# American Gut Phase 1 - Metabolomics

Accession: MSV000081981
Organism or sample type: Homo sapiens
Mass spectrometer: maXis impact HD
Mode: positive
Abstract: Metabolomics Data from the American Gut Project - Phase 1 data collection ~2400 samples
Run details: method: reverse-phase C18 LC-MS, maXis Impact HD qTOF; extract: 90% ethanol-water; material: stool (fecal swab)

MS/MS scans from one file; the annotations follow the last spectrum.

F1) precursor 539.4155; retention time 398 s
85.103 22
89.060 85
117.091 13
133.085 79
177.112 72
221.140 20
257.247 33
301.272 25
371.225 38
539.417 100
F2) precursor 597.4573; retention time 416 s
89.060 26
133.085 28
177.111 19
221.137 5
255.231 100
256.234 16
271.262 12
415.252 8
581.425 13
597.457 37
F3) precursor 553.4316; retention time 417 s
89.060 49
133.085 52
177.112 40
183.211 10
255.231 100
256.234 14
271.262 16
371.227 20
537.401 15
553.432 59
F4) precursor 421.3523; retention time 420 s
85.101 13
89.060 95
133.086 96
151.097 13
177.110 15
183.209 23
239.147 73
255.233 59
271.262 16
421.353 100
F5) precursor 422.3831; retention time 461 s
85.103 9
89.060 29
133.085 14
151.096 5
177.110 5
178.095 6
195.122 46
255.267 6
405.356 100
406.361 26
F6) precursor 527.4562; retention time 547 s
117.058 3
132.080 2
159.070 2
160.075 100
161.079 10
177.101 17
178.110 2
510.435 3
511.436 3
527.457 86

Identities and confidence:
F1 (539.4155): Ion C28H59O9+, likely [M+H]+ of C28H58O9; structure open.
Candidates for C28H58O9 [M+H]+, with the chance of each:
  Octaethylene glycol monododecyl ether, CCCCCCCCCCCCOCCOCCOCCOCCOCCOCCOCCOCCO 0.50
  something else 0.50
F2 (597.4573): Ion C31H65O10+, likely [M+H]+ of C31H64O10; structure open.
Candidates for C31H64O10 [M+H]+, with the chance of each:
  CCCCCCCCCCCCCOCCOCCOCCOCCOCCOCCOCCOCCOCCO 0.32
  CC(C)CCCCCCCCCCOCCOCCOCCOCCOCCOCCOCCOCCOCCO 0.05
  CCCCCCCCCCC(C)COCCOCCOCCOCCOCCOCCOCCOCCOCCO 0.04
  something else 0.59
F3 (553.4316): Ion C29H61O9+, likely [M+H]+ of C29H60O9; structure open.
Candidates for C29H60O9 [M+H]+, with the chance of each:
  CCCCCCCCCCCCCOCCOCCOCCOCCOCCOCCOCCOCCO 0.23
  something else 0.77
F4 (421.3523): Level 3: related to the [M+H]+ ion of Laureth-5, CCCCCCCCCCCCOCCOCCOCCOCCOCCO, with +CH2 (+14.0157 Da). Formula C23H48O6, [M+H]+. The scaffold is a hypothesis.
F5 (422.3831): Main product ions: 405.356 C23H49O5+, 195.122 C8H19O5+, 151.096 C6H15O4+. Ion C23H52NO5+, likely [M+NH4]+ of C23H48O5; structure open.
Candidates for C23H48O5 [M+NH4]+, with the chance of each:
  2-[2-[2-(2-pentadecoxyethoxy)ethoxy]ethoxy]ethanol, CCCCCCCCCCCCCCCOCCOCCOCCOCCO 0.54
  something else 0.46
F6 (527.4562): Level 2: N-lignoceroyl-5-hydroxytryptamide | C34H58N2O2 | [M+H]+ | CCCCCCCCCCCCCCCCCCCCCCCC(=O)NCCc1c[nH]c2ccc(O)cc12 Chain, branch and double-bond positions are not determined.
